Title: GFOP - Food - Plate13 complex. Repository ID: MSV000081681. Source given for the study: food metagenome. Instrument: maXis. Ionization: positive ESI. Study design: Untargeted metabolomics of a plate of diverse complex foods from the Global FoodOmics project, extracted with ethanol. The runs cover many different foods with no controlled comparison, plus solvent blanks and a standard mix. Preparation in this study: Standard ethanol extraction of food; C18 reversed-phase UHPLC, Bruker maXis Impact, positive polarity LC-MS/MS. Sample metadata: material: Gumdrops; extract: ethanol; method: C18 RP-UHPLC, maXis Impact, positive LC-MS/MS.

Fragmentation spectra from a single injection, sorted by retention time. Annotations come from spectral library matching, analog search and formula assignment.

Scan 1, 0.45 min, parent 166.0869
strong (>30%): 120.0819 [C8H10N+ phenylalanine immonium] 103.0547 [C8H7+ (CH5NO2 lost)]
medium (5-30%): 121.0834 118.0655 105.0453 91.0553 [C7H7+ benzyl/tropylium]
weak (<5%): 104.0574 93.0710 [C7H9+ (*Cc1ccccc1)]
Call: [M+H]+, C9H11NO2, NC(Cc1ccccc1)C(=O)O, Phenylalanine [level 2] Isomers are not excluded. Belongs to Organic acids and derivatives / Carboxylic acids and derivatives.

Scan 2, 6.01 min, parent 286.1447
strong (>30%): 201.0558 [C12H9O3+ (*C(=O)C=CC=Cc1ccc2c(c1)OCO2)]
medium (5-30%): 286.1439 [precursor] 202.0579 173.0599 [C11H9O2+ (*C=CC=Cc1ccc2c(c1)OCO2)] 171.0446 [C11H7O2+ (C6H13NO lost)] 159.0443 [C10H7O2+ (C7H13NO lost)] 143.0494 [C10H7O+ (C7H13NO2 lost)] 135.0436 [C8H7O2+ (C9H13NO lost)] 115.0543 [C9H7+ (C8H13NO3 lost)]
weak (<5%): 151.1048
Call: [M+H]+, C17H19NO3, O=C(C=CC=Cc1ccc2c(c1)OCO2)N1CCCCC1, Piperine [level 2]

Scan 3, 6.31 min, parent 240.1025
strong (>30%): 208.0761 [C14H10NO+ (CH4O lost)]
medium (5-30%): 209.0790 180.0815 [C13H10N+ (C2H4O2 lost)] 153.0692 152.0625 130.0302 105.0352
Call: C15H14NO2+; most likely C15H13NO2 as [M+H]+. No structure assigned. Confidence 0.95.
Chance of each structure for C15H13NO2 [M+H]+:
- 3-methoxy-3-phenyl-2H-isoindol-1-one, COC1(c2ccccc2)NC(=O)c2ccccc21 (0.41)
- methyl 2-(benzylideneamino)benzoate, COC(=O)c1ccccc1N=Cc1ccccc1 (0.12)
- 6-methoxy-5,6-dihydrobenzo[d][1]benzazepin-7-one, COC1Nc2ccccc2-c2ccccc2C1=O (0.03)
- 4-(methoxymethyl)-10H-acridin-9-one, COCc1cccc2c(=O)c3ccccc3[nH]c12 (0.03)
- other (0.41)

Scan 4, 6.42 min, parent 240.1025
strong (>30%): 208.0764 [C14H10NO+ (CH4O lost)]
medium (5-30%): 209.0802 180.0817 [C13H10N+ (C2H4O2 lost)] 153.0709 [C12H9+ (C3H5NO2 lost)] 152.0629 130.0296 105.0333 [C7H5O+ (C8H9NO lost)]
Call: Composition C15H14NO2+; not identified further. Confidence 0.97.

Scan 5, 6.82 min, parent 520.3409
strong (>30%): 184.0739
medium (5-30%): 520.3392 [precursor] 185.0797 124.9998 [C2H6O4P+] 104.1074 [C5H14NO+] 86.0971 [C5H12N+]
Call: Lipid: LPC 18:2 (C26H50NO7P, [M+H]+).

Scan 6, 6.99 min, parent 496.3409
strong (>30%): 184.0740
medium (5-30%): 496.3399 [precursor] 313.2738 [C19H37O3+ (C5H14NO4P lost)] 185.0773 124.9995 [C2H6O4P+] 104.1074 [C5H14NO+]
weak (<5%): 478.3282 [C24H49NO6P+ (H2O lost)]
Call: Fragments are those of a lysophosphatidylcholine. Mass fits LPC 16:0, C24H50NO7P, as [M+H]+. Branching and the place of the chain on the backbone are not determined.

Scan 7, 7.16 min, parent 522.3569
strong (>30%): 184.0741
medium (5-30%): 522.3557 [precursor] 104.1077 [C5H14NO+]
weak (<5%): 339.2899 [C21H39O3+ (C5H14NO4P lost)] 185.0773 125.0015
Call: [M+H]+ of LPC 18:1, C26H52NO7P (rule-based lipid annotation).

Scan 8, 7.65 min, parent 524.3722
strong (>30%): 184.0740
medium (5-30%): 524.3716 [precursor] 185.0773 125.0002 [C2H6O4P+] 104.1071 [C5H14NO+]
weak (<5%): 506.3594 [C26H53NO6P+ (H2O lost)] 341.3094
Call: Level 3: LPC 18:0 | C26H54NO7P | [M+H]+. The spectrum gives chain length, not branching or attachment site.

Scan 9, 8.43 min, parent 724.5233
strong (>30%): 337.2736 [C21H37O3+]
medium (5-30%): 722.5129 721.5107 584.5107 583.5112 [C39H67O3+ (C2H8NO4P lost)] 388.2622 [C20H39NO4P+] 360.2571 359.2563 338.2770 306.2816 [C20H36NO+] 263.2404 185.0755 184.0756
weak (<5%): 123.1167 [C9H15+]
Call: Composition C41H75NO7P+; not identified further. Class: Glycerophospholipids. Confidence 0.98.

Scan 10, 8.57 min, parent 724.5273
strong (>30%): 337.2746 [C21H37O3+] 184.0742
medium (5-30%): 690.4709 584.5125 583.5071 [C39H67O3+ (C2H8NO4P lost)] 388.2580 359.2607 [C23H35O3+] 338.2791 335.2593 [C21H35O3+] 306.2823 263.2413 109.1027
weak (<5%): 339.2830 186.0781
Call: Composition C41H75NO7P+; not identified further. Class: Glycerophospholipids. Confidence 0.98.

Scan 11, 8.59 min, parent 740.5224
strong (>30%): 600.5109 599.5054 [C39H67O4+ (C2H8NO4P lost)] 313.2743 [C19H37O3+]
medium (5-30%): 682.4814 [C38H69NO7P+ (C3H6O lost)] 601.5081 558.4879 [C36H64NO3+ (C5H11O5P lost)] 367.2899 314.2800 239.2347 203.1807 [C15H23+] 184.0738 119.0856 [C9H11+]
Call: Composition C41H75NO8P+; not identified further. Class: Glycerophospholipids. Confidence 1.00.

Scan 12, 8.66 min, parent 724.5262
strong (>30%): 337.2750 [C21H37O3+] 335.2569
medium (5-30%): 724.5200 584.5052 [C38H66NO3+ (C3H9O4P lost)] 583.5112 [C39H67O3+ (C2H8NO4P lost)] 462.2987 [C23H45NO6P+] 389.2620 388.2573 359.2602 [C23H35O3+] 338.2791 184.0737 135.1187
weak (<5%): 390.2658 [C23H36NO4+] 185.0792
Call: Composition C41H75NO7P+; not identified further. Confidence 0.98.

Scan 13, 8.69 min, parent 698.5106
strong (>30%): 335.2594 [C21H35O3+]
medium (5-30%): 557.4920 [C37H65O3+ (C2H8NO4P lost)] 364.2612 [C18H39NO4P+] 338.2737 337.2729 [C21H37O3+] 336.2618 304.2596 279.2694 [C19H35O+] 266.2876 184.0741 149.1319 121.1010 [C9H13+]
weak (<5%): 365.2682 [C22H37O4+]
Call: Composition C39H73NO7P+; not identified further. Class: Glycerophospholipids. Confidence 0.97.

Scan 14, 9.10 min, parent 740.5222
strong (>30%): 600.5078 599.5062 [C39H67O4+ (C2H8NO4P lost)] 184.0752
medium (5-30%): 361.2730 [C23H37O3+] 330.2773 313.2732 [C19H37O3+]
weak (<5%): 601.5130 314.2729 185.0760
Call: Composition C41H75NO8P+; not identified further. Class: Glycerophospholipids. Confidence 1.00.

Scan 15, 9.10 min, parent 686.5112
strong (>30%): 549.4926 [C35H65O4+ (C3H8NO3P lost)] 337.2730 [C21H37O3+]
medium (5-30%): 546.5078 545.4903 424.2872 351.2586 350.2464 [C17H37NO4P+] 339.2822 338.2791 265.2507 252.2637 184.0746 135.1194 97.0660 [C6H9O+]
Call: Composition C38H73NO7P+; not identified further. Class: Glycerophospholipids. Confidence 0.97.

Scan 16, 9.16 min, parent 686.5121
strong (>30%): 337.2749 [C21H37O3+]
medium (5-30%): 550.4880 [C34H64NO4+ (C4H9O3P lost)] 549.4894 [C35H65O4+ (C3H8NO3P lost)] 545.4882 350.2470 338.2771 306.2791 [C20H36NO+] 265.2541 [C18H33O+] 263.2364 [C18H31O+] 184.0702 135.1161 109.1014 [C8H13+] 95.0852 [C7H11+] 81.0691
Call: Composition C38H73NO7P+; not identified further. Class: Glycerophospholipids. Confidence 0.97.

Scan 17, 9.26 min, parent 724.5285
strong (>30%): 361.2741 [C23H37O3+]
medium (5-30%): 667.4868 666.4800 583.5081 [C39H67O3+ (C2H8NO4P lost)] 542.4919 364.2629 362.2779 337.2762 [C21H37O3+] 335.2605 [C21H35O3+] 279.2680 [C19H35O+] 266.2863 [C18H36N+] 203.1800 [C15H23+] 184.0736 146.9825
Call: Composition C41H75NO7P+; not identified further. Confidence 0.99.

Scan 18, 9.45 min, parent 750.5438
strong (>30%): 361.2751 [C23H37O3+]
medium (5-30%): 704.4714 610.5299 609.5240 390.2784 387.2902 [C25H39O3+] 362.2776 305.2839 [C21H37O+] 292.3006 [C20H38N+] 269.2280 [C20H29+] 203.1799 [C15H23+] 184.0739
weak (<5%): 330.2798 [C22H36NO+] 133.1025 [C10H13+]
Call: Composition C43H77NO7P+; not identified further. Class: Glycerophospholipids. Confidence 1.00.

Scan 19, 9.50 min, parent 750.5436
strong (>30%): 361.2744 [C23H37O3+]
medium (5-30%): 610.5273 609.5236 391.2809 390.2774 [C20H41NO4P+] 387.2903 [C25H39O3+] 362.2778 292.3014 [C20H38N+] 269.2266 [C20H29+] 203.1803 [C15H23+] 184.0739 133.1019 [C10H13+] 121.1020 [C9H13+] 119.0860 [C9H11+]
Call: Composition C43H77NO7P+; not identified further. Class: Glycerophospholipids. Confidence 1.00.

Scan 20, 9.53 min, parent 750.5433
strong (>30%): 361.2749 [C23H37O3+]
medium (5-30%): 610.5278 609.5251 [C41H69O3+ (C2H8NO4P lost)] 391.2818 390.2774 [C20H41NO4P+] 388.2935 387.2901 [C25H39O3+] 362.2779 292.3008 [C20H38N+] 269.2264 [C20H29+] 203.1799 [C15H23+] 184.0739 133.1013 [C10H13+] 119.0858 [C9H11+]
Call: Composition C43H77NO7P+; not identified further. Class: Glycerophospholipids. Confidence 1.00.

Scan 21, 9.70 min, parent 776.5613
strong (>30%): 387.2902 [C25H39O3+] 184.0741
medium (5-30%): 773.5307 730.4879 719.4594 636.5435 635.5398 632.5065 595.4717 390.2791 389.3004 388.2935 164.0083 146.9813
Call: Composition C45H79NO7P+; not identified further. Class: Glycerophospholipids. Confidence 0.92.

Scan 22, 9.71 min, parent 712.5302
strong (>30%): 575.5034 [C37H67O4+ (C3H8NO3P lost)] 184.0741
medium (5-30%): 576.5034 [C36H66NO4+ (C4H9O3P lost)] 575.4409 363.2925 [C23H39O3+] 337.2752 [C21H37O3+] 336.2639 335.2571 306.2827 239.2386 [C16H31O+]
weak (<5%): 574.5253 571.5121 [C38H67O3+ (C2H8NO4P lost)] 378.2767 [C19H41NO4P+] 123.1202
Call: ether phosphatidylcholine; PC O-32:4; C40H74NO7P; [M+H]+.

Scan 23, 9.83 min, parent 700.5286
strong (>30%): 337.2747 [C21H37O3+]
medium (5-30%): 559.5098 [C37H67O3+ (C2H8NO4P lost)] 364.2619 [C18H39NO4P+] 338.2781 279.2691 [C19H35O+] 266.2856 [C18H36N+] 184.0736
Call: Composition C39H75NO7P+; not identified further. Confidence 1.00.

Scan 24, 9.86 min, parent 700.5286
strong (>30%): 337.2749 [C21H37O3+]
medium (5-30%): 559.5101 [C37H67O3+ (C2H8NO4P lost)] 364.2624 [C18H39NO4P+] 338.2780 279.2691 [C19H35O+] 266.2850 [C18H36N+] 184.0741
weak (<5%): 263.2373 [C18H31O+]
Call: Composition C39H75NO7P+; not identified further. Class: Glycerophospholipids. Confidence 1.00.

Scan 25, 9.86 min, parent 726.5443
strong (>30%): 586.5292 585.5259 [C39H69O3+ (C2H8NO4P lost)] 361.2755 [C23H37O3+] 184.0738
medium (5-30%): 723.5142 680.4705 587.5328 583.5069 364.2619 [C18H39NO4P+] 362.2795 330.2802 [C22H36NO+] 279.2704 [C19H35O+] 203.1794 [C15H23+] 164.0091
Call: Composition C41H77NO7P+; not identified further. Class: Glycerophospholipids. Confidence 0.98.

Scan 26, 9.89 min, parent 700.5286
strong (>30%): 337.2747 [C21H37O3+]
medium (5-30%): 559.5094 [C37H67O3+ (C2H8NO4P lost)] 364.2620 [C18H39NO4P+] 338.2776 279.2689 [C19H35O+] 266.2852 [C18H36N+]
weak (<5%): 263.2375 [C18H31O+]
Call: C39H75NO7P+; most likely C39H74NO7P as [M+H]+. No structure assigned. Class: Glycerophospholipids. Confidence 1.00.

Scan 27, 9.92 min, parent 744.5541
strong (>30%): 184.0741
medium (5-30%): 744.5523 [precursor] 602.5230 601.5190 [C39H69O4+ (C2H10NO4P lost)] 185.0763
Call: Composition C41H79NO8P+; not identified further. Class: Glycerophospholipids. Confidence 0.99.

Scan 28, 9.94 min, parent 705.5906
strong (>30%): 339.2816 338.2782 184.0740
medium (5-30%): 561.5161 365.2667 337.2749 [C21H37O3+] 280.2726 185.0773
weak (<5%): 364.2614 [C18H39NO4P+] 279.2676 [C19H35O+]
Call: Fragments are those of a sphingomyelin. Mass fits SM 34:0;O2, C39H81N2O6P, as [M+H]+.

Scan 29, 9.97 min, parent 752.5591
strong (>30%): 612.5438 611.5399 [C41H71O3+ (C2H8NO4P lost)] 387.2897 [C25H39O3+] 361.2745 [C23H37O3+] 184.0739
medium (5-30%): 613.5462 609.5239 390.2775 [C20H41NO4P+] 388.2935 364.2619 [C18H39NO4P+] 362.2786 359.2593 [C23H35O3+] 330.2795 [C22H36NO+] 97.1016 [C7H13+]
Call: Composition C43H79NO7P+; not identified further. Class: Glycerophospholipids. Confidence 0.92.

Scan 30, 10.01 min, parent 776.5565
strong (>30%): 774.5417 387.2906 [C25H39O3+] 184.0743
medium (5-30%): 773.5234 732.5035 731.4993 [C43H72O7P+ (C2H7N lost)] 730.4906 637.5547 [C43H73O3+ (C2H6NO4P lost)] 611.5360 595.4707 413.3092 390.2764 [C20H41NO4P+] 388.2919 164.0094
Call: Composition C45H79NO7P+; not identified further. Class: Glycerophospholipids. Confidence 0.92.

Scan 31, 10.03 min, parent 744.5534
strong (>30%): 184.0738
medium (5-30%): 744.5506 [precursor] 705.4823 602.5225 601.5200 [C39H69O4+ (C2H10NO4P lost)] 185.0769 164.0075
Call: Composition C41H79NO8P+; not identified further. Class: Glycerophospholipids. Confidence 0.99.

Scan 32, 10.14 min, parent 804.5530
strong (>30%): 804.5524 [precursor] 745.4780 [C41H71NaO8P+ (C3H9N lost)] 621.4862 184.0741 146.9819 [C2H5NaO4P+]
medium (5-30%): 747.4861 746.4816 623.4901 622.4893 600.5051 599.5057 247.0500 [C11H13NaO3P+] 185.0770
weak (<5%): 313.2744 [C19H37O3+]
Call: Composition C44H80NNaO8P+; not identified further. Class: Glycerophospholipids. Confidence 0.98.

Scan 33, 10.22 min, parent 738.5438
strong (>30%): 361.2741 [C23H37O3+] 184.0740
medium (5-30%): 601.5186 [C39H69O4+ (C3H8NO3P lost)] 378.2781 [C19H41NO4P+] 362.2783 293.2844 [C20H37O+] 185.0776
weak (<5%): 597.5221 203.1792 [C15H23+]
Call: Level 3: PC O-34:5 | C42H76NO7P | [M+H]+.
